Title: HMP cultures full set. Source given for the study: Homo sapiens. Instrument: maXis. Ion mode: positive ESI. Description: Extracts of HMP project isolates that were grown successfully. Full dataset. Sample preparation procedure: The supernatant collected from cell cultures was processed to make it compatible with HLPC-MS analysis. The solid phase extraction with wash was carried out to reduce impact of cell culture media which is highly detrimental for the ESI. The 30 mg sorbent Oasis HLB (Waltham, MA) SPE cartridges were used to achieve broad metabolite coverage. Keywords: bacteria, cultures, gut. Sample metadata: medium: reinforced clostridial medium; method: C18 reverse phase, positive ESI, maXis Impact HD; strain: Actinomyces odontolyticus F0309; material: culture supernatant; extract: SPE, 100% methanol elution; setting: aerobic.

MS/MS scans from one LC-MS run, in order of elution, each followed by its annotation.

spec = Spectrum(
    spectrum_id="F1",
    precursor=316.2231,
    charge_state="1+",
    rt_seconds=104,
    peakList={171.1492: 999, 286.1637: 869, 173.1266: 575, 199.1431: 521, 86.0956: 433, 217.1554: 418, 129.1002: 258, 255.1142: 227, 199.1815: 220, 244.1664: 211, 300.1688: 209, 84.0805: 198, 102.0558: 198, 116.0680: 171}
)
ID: C15H30N3O4+; most likely C15H29N3O4 as [M+H]+. No structure assigned.
Annotated peaks: 217.1554 C10H21N2O3+ (loss of C5H9NO) | 199.1431 C10H19N2O2+ | 173.1266 C8H17N2O2+ | 171.1492 C9H19N2O+ | 102.0558 C4H8NO2+ | 86.0956 C5H12N+ | 84.0805 C5H10N+

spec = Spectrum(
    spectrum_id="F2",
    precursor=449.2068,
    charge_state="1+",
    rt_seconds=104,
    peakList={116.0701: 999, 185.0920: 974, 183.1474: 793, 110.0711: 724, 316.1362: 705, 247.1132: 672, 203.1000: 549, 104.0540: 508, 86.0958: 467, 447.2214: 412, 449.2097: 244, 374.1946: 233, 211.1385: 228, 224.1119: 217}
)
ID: C18H33N4O7S+; most likely C18H32N4O7S as [M+H]+. No structure assigned. Class: Carboxylic acids and derivatives.
Annotated peaks: 449.2097 C18H33N4O7S+ (precursor) | 247.1132 C15H19OS+ | 224.1119 C8H18NO6+ | 211.1385 C6H19N4O4+ | 185.0920 C8H13N2O3+ | 183.1474 C10H19N2O+ | 116.0701 C5H10NO2+ | 110.0711 C5H8N3+ | 86.0958 C5H12N+
Structure candidates for C18H32N4O7S [M+H]+, most likely first: CSCCC(NC(=O)C(NC(=O)C(N)C(C)O)C(C)O)C(=O)N1CCCC1C(=O)O, p=0.47 | other, p=0.53

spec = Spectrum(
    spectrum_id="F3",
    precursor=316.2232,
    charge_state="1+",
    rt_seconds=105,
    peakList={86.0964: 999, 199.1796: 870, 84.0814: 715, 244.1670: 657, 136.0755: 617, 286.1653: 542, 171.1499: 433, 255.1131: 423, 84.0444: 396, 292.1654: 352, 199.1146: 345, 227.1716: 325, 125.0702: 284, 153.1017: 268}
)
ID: C15H30N3O4+; most likely C15H29N3O4 as [M+H]+. No structure assigned.
Annotated peaks: 199.1796 C11H23N2O+ | 153.1017 C8H13N2O+ | 136.0755 C8H10NO+ | 125.0702 C6H9N2O+ | 86.0964 C5H12N+ | 84.0814 C5H10N+ | 84.0444 C4H6NO+

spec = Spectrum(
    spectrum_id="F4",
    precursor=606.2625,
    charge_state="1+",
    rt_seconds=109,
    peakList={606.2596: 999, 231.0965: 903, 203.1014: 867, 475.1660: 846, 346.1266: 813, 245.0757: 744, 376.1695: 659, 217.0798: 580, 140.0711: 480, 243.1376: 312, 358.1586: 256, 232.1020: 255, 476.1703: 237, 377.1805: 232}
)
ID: C24H40N5O13+; most likely C24H39N5O13 as [M+H]+. No structure assigned.
Annotated peaks: 606.2596 C24H40N5O13+ (precursor) | 376.1695 C15H26N3O8+ | 358.1586 C15H24N3O7+ | 346.1266 C15H22O9+• | 245.0757 C9H13N2O6+ | 243.1376 C16H19O2+ | 231.0965 C9H15N2O5+ | 203.1014 C8H15N2O4+ | 140.0711 C7H10NO2+
Structure candidates for C24H39N5O13 [M+H]+, most likely first: CCC(C)C(NC(=O)C(CCC(=O)O)NC(=O)C(CC(=O)O)NC(=O)C(CCC(=O)O)NC(=O)C(N)C(C)O)C(=O)O (in silico), p=0.06 | CC(C)CC(NC(=O)C(CCC(=O)O)NC(=O)C(CC(=O)O)NC(=O)C(CCC(=O)O)NC(=O)C(N)C(C)O)C(=O)O (in silico), p=0.04 | other, p=0.90

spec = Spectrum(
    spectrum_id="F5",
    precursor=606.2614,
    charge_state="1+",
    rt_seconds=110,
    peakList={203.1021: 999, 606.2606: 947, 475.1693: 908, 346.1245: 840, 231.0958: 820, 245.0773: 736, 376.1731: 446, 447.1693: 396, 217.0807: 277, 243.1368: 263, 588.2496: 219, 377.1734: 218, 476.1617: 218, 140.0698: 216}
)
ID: C24H40N5O13+; most likely C24H39N5O13 as [M+H]+. No structure assigned.
Annotated peaks: 606.2606 C24H40N5O13+ (precursor) | 588.2496 C24H38N5O12+ (loss of H2O) | 475.1693 C23H27N2O9+ | 447.1693 C17H27N4O10+ | 377.1734 C12H29N2O11+ | 376.1731 C20H26NO6+ | 346.1245 C13H20N3O8+ | 245.0773 C9H13N2O6+ | 243.1368 C16H19O2+ | 231.0958 C9H15N2O5+ | 217.0807 C8H13N2O5+ | 203.1021 C8H15N2O4+ | 140.0698 C7H10NO2+
Structure candidates for C24H39N5O13 [M+H]+, most likely first: CCC(C)C(NC(=O)C(CCC(=O)O)NC(=O)C(CC(=O)O)NC(=O)C(CCC(=O)O)NC(=O)C(N)C(C)O)C(=O)O (in silico), p=0.06 | CC(C)CC(NC(=O)C(CCC(=O)O)NC(=O)C(CC(=O)O)NC(=O)C(CCC(=O)O)NC(=O)C(N)C(C)O)C(=O)O (in silico), p=0.04 | other, p=0.90
